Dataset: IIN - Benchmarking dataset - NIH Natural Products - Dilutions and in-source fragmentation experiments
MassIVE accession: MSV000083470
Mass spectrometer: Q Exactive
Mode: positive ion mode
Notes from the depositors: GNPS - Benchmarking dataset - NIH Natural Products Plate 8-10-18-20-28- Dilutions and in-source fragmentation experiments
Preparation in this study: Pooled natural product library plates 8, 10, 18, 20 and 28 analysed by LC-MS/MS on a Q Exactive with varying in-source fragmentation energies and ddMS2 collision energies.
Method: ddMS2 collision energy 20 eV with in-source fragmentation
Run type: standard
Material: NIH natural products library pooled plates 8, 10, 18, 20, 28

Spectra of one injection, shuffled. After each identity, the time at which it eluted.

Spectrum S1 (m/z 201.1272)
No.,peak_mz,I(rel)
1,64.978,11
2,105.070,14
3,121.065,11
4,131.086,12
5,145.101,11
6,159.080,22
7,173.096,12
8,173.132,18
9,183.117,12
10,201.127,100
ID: Ion formula C14H17O+; adduct and structure open. RT = 6.9 min.
Peaks:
105.070: C8H9+ loss of C6H8O
121.065: C8H9O+ loss of C6H8
131.086: C10H11+ loss of C4H6O
145.101: C11H13+ loss of C3H4O
159.080: C11H11O+ loss of C3H6
173.096: C12H13O+ loss of C2H4
173.132: C13H17+ loss of CO
183.117: C14H15+ loss of H2O
201.127: precursor

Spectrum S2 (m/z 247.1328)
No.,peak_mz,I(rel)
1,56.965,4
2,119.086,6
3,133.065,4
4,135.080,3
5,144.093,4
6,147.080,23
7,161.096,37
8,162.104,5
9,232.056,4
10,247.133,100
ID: Ion formula C15H19O3+; adduct and structure open. RT = 6.6 min.
Peaks:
119.086: C9H11+ loss of C6H8O3
133.065: C9H9O+ loss of C6H10O2
135.080: C9H11O+ loss of C6H8O2
144.093: C11H12+•
147.080: C10H11O+ loss of C5H8O2
161.096: C11H13O+ loss of C4H6O2
162.104: C11H14O+•
247.133: precursor

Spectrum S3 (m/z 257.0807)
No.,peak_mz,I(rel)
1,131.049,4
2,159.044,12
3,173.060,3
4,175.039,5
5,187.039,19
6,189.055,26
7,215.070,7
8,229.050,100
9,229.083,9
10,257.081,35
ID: Ion formula C15H13O4+; adduct and structure open. Class: Coumarins and derivatives. RT = 6.6 min.
Peaks:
131.049: C9H7O+ loss of C6H6O3
159.044: C10H7O2+ loss of C5H6O2
175.039: C10H7O3+ loss of C5H6O
187.039: C11H7O3+ loss of C4H6O
189.055: C11H9O3+ loss of C4H4O
215.070: C13H11O3+ loss of C2H2O
229.050: C13H9O4+ loss of C2H4
257.081: precursor

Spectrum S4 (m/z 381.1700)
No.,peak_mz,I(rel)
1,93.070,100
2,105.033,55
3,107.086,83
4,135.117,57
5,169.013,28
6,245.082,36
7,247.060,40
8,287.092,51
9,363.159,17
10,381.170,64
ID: Ion formula C23H25O5+; adduct and structure open. Class: Benzene and substituted derivatives. RT = 7.0 min.
Peaks:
93.070: C7H9+
105.033: C7H5O+
107.086: C8H11+
135.117: C10H15+
169.013: C7H5O5+
245.082: C14H13O4+ loss of C9H12O
247.060: C13H11O5+ loss of C10H14
287.092: C16H15O5+ loss of C7H10
363.159: C23H23O4+ loss of H2O
381.170: precursor

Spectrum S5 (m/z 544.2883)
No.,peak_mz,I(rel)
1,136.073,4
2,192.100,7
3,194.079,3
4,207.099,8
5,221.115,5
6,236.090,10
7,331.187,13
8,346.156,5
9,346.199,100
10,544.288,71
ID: Likely formula C28H43NO8 ([M+Na]+, ion C28H43NNaO8+). RT = 6.3 min.
Peaks:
136.073: C6H11NNaO+
192.100: C9H15NNaO2+
207.099: C10H16NaO3+
221.115: C11H18NaO3+
236.090: C10H15NNaO4+
331.187: C18H28NaO4+
346.199: C18H29NNaO4+ loss of C10H14O4
544.288: precursor

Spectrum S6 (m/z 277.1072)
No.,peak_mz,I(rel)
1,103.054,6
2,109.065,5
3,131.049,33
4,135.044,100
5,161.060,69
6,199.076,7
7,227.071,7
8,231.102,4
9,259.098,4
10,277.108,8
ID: [M+H]+ of 7,8-dihydromethysticin (C15H16O5); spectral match. COC1=CC(=O)OC(CCc2ccc3c(c2)OCO3)C1. RT = 6.3 min.
Peaks:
103.054: C8H7+ loss of C7H10O5
109.065: C7H9O+ loss of C8H8O4
131.049: C9H7O+ loss of C6H10O4
135.044: C8H7O2+ methylenedioxybenzyl or methoxybenzoyl
161.060: C10H9O2+ loss of C5H8O3
199.076: C13H11O2+ loss of C2H6O3
227.071: C14H11O3+ loss of CH6O2
231.102: C14H15O3+ loss of CH2O2
277.108: precursor

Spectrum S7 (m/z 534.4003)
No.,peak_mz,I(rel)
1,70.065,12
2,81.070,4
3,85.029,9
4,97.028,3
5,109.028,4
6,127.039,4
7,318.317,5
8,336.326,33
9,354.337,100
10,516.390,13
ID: Likely formula C28H55NO8 ([M+H]+, ion C28H56NO8+). RT = 6.4 min.
Peaks:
70.065: C4H8N+
85.029: C4H5O2+
336.326: C22H42NO+ loss of C6H14O7
354.337: C22H44NO2+ loss of C6H12O6
516.390: C28H54NO7+ loss of H2O

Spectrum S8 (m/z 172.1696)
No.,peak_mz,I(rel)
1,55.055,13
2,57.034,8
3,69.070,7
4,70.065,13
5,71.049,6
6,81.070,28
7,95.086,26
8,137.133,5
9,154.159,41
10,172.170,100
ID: Likely formula C10H21NO ([M+H]+, ion C10H22NO+). RT = 6.4 min.
Peaks:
55.055: C4H7+ loss of C6H15NO
57.034: C3H5O+ loss of C7H17N
69.070: C5H9+ loss of C5H13NO
70.065: C4H8N+ loss of C6H14O
71.049: C4H7O+ loss of C6H15N
81.070: C6H9+ loss of C4H13NO
95.086: C7H11+ loss of C3H11NO
137.133: C10H17+ loss of H2O + NH3
154.159: C10H20N+ loss of H2O
172.170: precursor

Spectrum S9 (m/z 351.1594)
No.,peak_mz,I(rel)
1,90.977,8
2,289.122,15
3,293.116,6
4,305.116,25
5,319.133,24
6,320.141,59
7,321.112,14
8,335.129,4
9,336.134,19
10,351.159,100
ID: Ion formula C22H23O4+; adduct and structure open. RT = 7.0 min.
Peaks:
289.122: C20H17O2+ loss of C2H6O2
293.116: C19H17O3+ loss of C3H6O
305.116: C20H17O3+ loss of C2H6O
319.133: C21H19O3+ loss of CH4O
320.141: C21H20O3+•
321.112: C20H17O4+ loss of C2H6
335.129: C21H19O4+ loss of CH4
351.159: precursor

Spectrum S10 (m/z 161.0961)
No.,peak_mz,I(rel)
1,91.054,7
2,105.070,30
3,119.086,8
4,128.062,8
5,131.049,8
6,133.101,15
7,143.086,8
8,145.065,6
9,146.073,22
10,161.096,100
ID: Ion formula C11H13O+; adduct and structure open. RT = 6.5 min.
Peaks:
91.054: C7H7+ loss of C4H6O
105.070: C8H9+ loss of C3H4O
119.086: C9H11+ loss of C2H2O
128.062: C10H8+•
131.049: C9H7O+ loss of C2H6
133.101: C10H13+ loss of CO
143.086: C11H11+ loss of H2O
145.065: C10H9O+ loss of CH4
146.073: C10H10O+•
161.096: precursor

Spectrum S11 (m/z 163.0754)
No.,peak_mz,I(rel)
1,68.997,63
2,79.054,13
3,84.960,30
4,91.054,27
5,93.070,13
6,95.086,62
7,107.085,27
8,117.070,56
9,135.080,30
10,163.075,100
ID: Ion formula C10H11O2+; adduct and structure open. RT = 6.1 min.
Peaks:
68.997: C3HO2+ loss of C7H10
79.054: C6H7+ loss of C4H4O2
91.054: C7H7+ loss of C3H4O2
93.070: C7H9+ loss of C3H2O2
107.085: C8H11+ loss of C2O2
117.070: C9H9+ loss of CH2O2
135.080: C9H11O+ loss of CO
163.075: precursor

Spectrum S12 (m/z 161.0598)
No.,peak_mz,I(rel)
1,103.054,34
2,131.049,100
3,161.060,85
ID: Ion formula C10H9O2+; adduct and structure open. RT = 6.3 min.
Peaks:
103.054: C8H7+ loss of C2H2O2
131.049: C9H7O+ loss of CH2O
161.060: precursor

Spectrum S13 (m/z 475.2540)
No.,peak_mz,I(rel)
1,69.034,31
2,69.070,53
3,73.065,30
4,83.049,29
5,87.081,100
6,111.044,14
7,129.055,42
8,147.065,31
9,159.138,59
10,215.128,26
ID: Ion formula C23H39O10+; adduct and structure open. Class: Peptidomimetics. RT = 6.5 min.
Chance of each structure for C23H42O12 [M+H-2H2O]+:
CCC(C)C(O)C(=O)OC(C(=O)OC(C(=O)OCC(O)C(O)C(O)C(O)CO)C(C)CC)C(C)C (0.21)
CCC(C)C(O)C(=O)OC(C(=O)OC(C(=O)OCC(O)C(O)C(O)C(O)CO)C(C)C)C(C)CC (in silico) (0.03)
none of these (0.76)
Peaks:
69.034: C4H5O+
69.070: C5H9+
73.065: C4H9O+
83.049: C5H7O+
87.081: C5H11O+
111.044: C6H7O2+
129.055: C6H9O3+
147.065: C6H11O4+
159.138: C9H19O2+
215.128: C11H19O4+

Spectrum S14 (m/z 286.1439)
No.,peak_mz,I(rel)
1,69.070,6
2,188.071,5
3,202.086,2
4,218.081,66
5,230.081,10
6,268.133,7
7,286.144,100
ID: Likely formula C17H19NO3 ([M+H]+, ion C17H20NO3+). RT = 6.7 min.
Peaks:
69.070: C5H9+
188.071: C11H10NO2+ loss of C6H10O
218.081: C12H12NO3+ loss of C5H8
230.081: C13H12NO3+ loss of C4H8
268.133: C17H18NO2+ loss of H2O
286.144: precursor

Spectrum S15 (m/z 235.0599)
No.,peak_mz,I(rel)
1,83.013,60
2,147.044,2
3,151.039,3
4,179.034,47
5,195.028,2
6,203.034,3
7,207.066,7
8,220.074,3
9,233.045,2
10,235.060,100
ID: Likely formula C12H10O5 ([M+H]+, ion C12H11O5+). RT = 6.7 min.
Peaks:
83.013: C4H3O2+ loss of C8H8O3
151.039: C8H7O3+ loss of C4H4O2
179.034: C9H7O4+ loss of C3H4O
203.034: C11H7O4+ loss of CH4O
207.066: C11H11O4+ loss of CO
235.060: precursor

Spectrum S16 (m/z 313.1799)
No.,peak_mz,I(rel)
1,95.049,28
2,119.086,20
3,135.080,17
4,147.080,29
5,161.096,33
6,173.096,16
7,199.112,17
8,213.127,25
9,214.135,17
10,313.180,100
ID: Ion formula C20H25O3+; adduct and structure open. RT = 6.9 min.
Peaks:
95.049: C6H7O+
119.086: C9H11+ loss of C11H14O3
135.080: C9H11O+ loss of C11H14O2
147.080: C10H11O+ loss of C10H14O2
161.096: C11H13O+ loss of C9H12O2
173.096: C12H13O+ loss of C8H12O2
199.112: C14H15O+ loss of C6H10O2
213.127: C15H17O+ loss of C5H8O2
214.135: C15H18O+•
313.180: precursor

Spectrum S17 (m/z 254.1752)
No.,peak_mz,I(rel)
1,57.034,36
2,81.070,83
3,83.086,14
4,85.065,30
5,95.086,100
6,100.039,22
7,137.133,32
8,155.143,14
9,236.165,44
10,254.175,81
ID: Ion formula C14H24NO3+; adduct and structure open. RT = 6.4 min.
Chance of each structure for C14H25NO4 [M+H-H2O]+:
4-oxo-4-(3-oxodecan-2-ylamino)butanoic acid, CCCCCCCC(=O)C(C)NC(=O)CCC(=O)O (0.30)
none of these (0.70)
Peaks:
57.034: C3H5O+ loss of C11H19NO2
81.070: C6H9+ loss of C8H15NO3
83.086: C6H11+ loss of C8H13NO3
85.065: C5H9O+ loss of C9H15NO2
95.086: C7H11+ loss of C7H13NO3
100.039: C4H6NO2+ loss of C10H18O
137.133: C10H17+ loss of C4H7NO3
155.143: C10H19O+ loss of C4H5NO2
236.165: C14H22NO2+ loss of H2O
254.175: precursor

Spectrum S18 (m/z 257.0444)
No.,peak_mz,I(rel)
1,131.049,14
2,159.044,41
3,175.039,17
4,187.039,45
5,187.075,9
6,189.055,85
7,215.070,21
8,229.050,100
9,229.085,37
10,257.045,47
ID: Ion formula C14H9O5+; adduct and structure open. RT = 6.6 min.
Peaks:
159.044: C10H7O2+ loss of C4H2O3
175.039: C10H7O3+ loss of C4H2O2
187.039: C11H7O3+ loss of C3H2O2
229.050: C13H9O4+ loss of CO
257.045: precursor

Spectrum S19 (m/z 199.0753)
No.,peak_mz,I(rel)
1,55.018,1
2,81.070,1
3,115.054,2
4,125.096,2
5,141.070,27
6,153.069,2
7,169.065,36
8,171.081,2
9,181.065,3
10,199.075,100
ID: Ion formula C13H11O2+; adduct and structure open. RT = 6.3 min.
Peaks:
115.054: C9H7+ loss of C4H4O2
141.070: C11H9+ loss of C2H2O2
153.069: C12H9+ loss of CH2O2
169.065: C12H9O+ loss of CH2O
171.081: C12H11O+ loss of CO
181.065: C13H9O+ loss of H2O
199.075: precursor

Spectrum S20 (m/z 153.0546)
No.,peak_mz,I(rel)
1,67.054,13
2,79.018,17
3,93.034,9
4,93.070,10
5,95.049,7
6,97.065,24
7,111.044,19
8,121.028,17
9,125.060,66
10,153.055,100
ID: Ion formula C8H9O3+; adduct and structure open. RT = 6.1 min.
Peaks:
67.054: C5H7+ loss of C3H2O3
79.018: C5H3O+ loss of C3H6O2
93.034: C6H5O+ loss of C2H4O2
95.049: C6H7O+ loss of C2H2O2
97.065: C6H9O+ loss of C2O2
111.044: C6H7O2+ loss of C2H2O
121.028: C7H5O2+ loss of CH4O
125.060: C7H9O2+ loss of CO
153.055: precursor

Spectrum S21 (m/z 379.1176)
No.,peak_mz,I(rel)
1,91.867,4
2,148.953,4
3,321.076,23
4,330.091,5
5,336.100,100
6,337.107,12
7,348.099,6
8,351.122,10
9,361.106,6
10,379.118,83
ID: Ion formula C22H19O6+; adduct and structure open. RT = 6.9 min.
Peaks:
321.076: C19H13O5+ loss of C3H6O
336.100: C20H16O5+•
337.107: C20H17O5+ loss of C2H2O
351.122: C21H19O5+ loss of CO
379.118: precursor

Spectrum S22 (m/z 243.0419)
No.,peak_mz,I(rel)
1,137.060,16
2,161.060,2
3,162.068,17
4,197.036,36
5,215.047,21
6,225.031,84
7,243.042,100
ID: Likely formula C11H11ClO4 ([M+H]+, ion C11H12ClO4+). RT = 6.9 min.
Peaks:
137.060: C8H9O2+ loss of C3H3ClO2
162.068: C10H10O2+•
197.036: C10H10ClO2+ loss of CH2O2
215.047: C10H12ClO3+ loss of CO
225.031: C11H10ClO3+ loss of H2O
243.042: precursor

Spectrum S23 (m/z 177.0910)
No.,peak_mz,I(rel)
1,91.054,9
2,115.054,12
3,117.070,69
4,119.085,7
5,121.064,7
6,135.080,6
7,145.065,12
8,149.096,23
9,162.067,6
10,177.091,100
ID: Ion formula C11H13O2+; adduct and structure open. RT = 6.1 min.
Chance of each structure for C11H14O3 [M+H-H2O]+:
2-(hydroxymethyl)-6-methoxy-4-[(E)-prop-1-enyl]phenol, CC=Cc1cc(CO)c(O)c(OC)c1 (0.09)
Methoxyeugenol, C=CCc1cc(OC)c(O)c(OC)c1 (0.05)
none of these (0.86)
Peaks:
91.054: C7H7+ loss of C4H6O2
115.054: C9H7+ loss of C2H6O2
117.070: C9H9+ loss of C2H4O2
119.085: C9H11+ loss of C2H2O2
121.064: C8H9O+ loss of C3H4O
135.080: C9H11O+ loss of C2H2O
145.065: C10H9O+ loss of CH4O
149.096: C10H13O+ loss of CO
177.091: precursor

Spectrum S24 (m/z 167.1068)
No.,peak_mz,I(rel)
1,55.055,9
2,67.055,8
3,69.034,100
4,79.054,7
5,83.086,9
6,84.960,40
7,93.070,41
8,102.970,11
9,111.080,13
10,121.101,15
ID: Ion formula C10H15O2+; adduct and structure open. RT = 6.2 min.
Peaks:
55.055: C4H7+ loss of C6H8O2
67.055: C5H7+ loss of C5H8O2
69.034: C4H5O+ loss of C6H10O
79.054: C6H7+ loss of C4H8O2
83.086: C6H11+ loss of C4H4O2
93.070: C7H9+ loss of C3H6O2
111.080: C7H11O+ loss of C3H4O
121.101: C9H13+ loss of CH2O2

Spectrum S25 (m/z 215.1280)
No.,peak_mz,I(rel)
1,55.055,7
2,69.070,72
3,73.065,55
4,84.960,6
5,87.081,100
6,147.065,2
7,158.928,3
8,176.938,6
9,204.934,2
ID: Ion formula C11H19O4+; adduct and structure open. RT = 6.5 min.
Peaks:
55.055: C4H7+ loss of C7H12O4
69.070: C5H9+ loss of C6H10O4
73.065: C4H9O+ loss of C7H10O3
87.081: C5H11O+ loss of C6H8O3

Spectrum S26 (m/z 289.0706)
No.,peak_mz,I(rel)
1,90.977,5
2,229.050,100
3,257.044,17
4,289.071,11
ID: Likely formula C15H12O6 ([M+H]+, ion C15H13O6+). RT = 6.5 min.
Peaks:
229.050: C13H9O4+ loss of C2H4O2
257.044: C14H9O5+ loss of CH4O
289.071: precursor

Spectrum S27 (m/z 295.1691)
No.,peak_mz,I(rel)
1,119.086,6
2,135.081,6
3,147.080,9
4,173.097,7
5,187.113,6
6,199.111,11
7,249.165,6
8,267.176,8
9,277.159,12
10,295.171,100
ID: Ion formula C20H23O2+; adduct and structure open. RT = 6.9 min.
Peaks:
119.086: C9H11+ loss of C11H12O2
135.081: C9H11O+ loss of C11H12O
147.080: C10H11O+ loss of C10H12O
173.097: C12H13O+ loss of C8H10O
199.111: C14H15O+ loss of C6H8O
277.159: C20H21O+ loss of H2O
295.171: precursor

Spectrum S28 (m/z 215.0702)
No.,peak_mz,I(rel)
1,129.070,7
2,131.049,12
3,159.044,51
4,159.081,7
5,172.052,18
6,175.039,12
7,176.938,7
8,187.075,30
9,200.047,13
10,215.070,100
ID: Ion formula C13H11O3+; adduct and structure open. RT = 6.6 min.
Peaks:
129.070: C10H9+ loss of C3H2O3
131.049: C9H7O+ loss of C4H4O2
159.044: C10H7O2+ loss of C3H4O
159.081: C11H11O+ loss of C2O2
172.052: C11H8O2+•
175.039: C10H7O3+ loss of C3H4
187.075: C12H11O2+ loss of CO
200.047: C12H8O3+•
215.070: precursor

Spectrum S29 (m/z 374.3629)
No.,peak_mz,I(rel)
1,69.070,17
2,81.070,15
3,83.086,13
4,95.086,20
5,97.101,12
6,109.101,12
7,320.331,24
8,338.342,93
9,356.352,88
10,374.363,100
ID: Ion formula C22H48NO3+; adduct and structure open. RT = 6.7 min.
Peaks:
69.070: C5H9+
81.070: C6H9+
83.086: C6H11+
95.086: C7H11+
97.101: C7H13+
109.101: C8H13+
320.331: C22H42N+ loss of 3 H2O
338.342: C22H44NO+ loss of 2 H2O
356.352: C22H46NO2+ loss of H2O
374.363: precursor
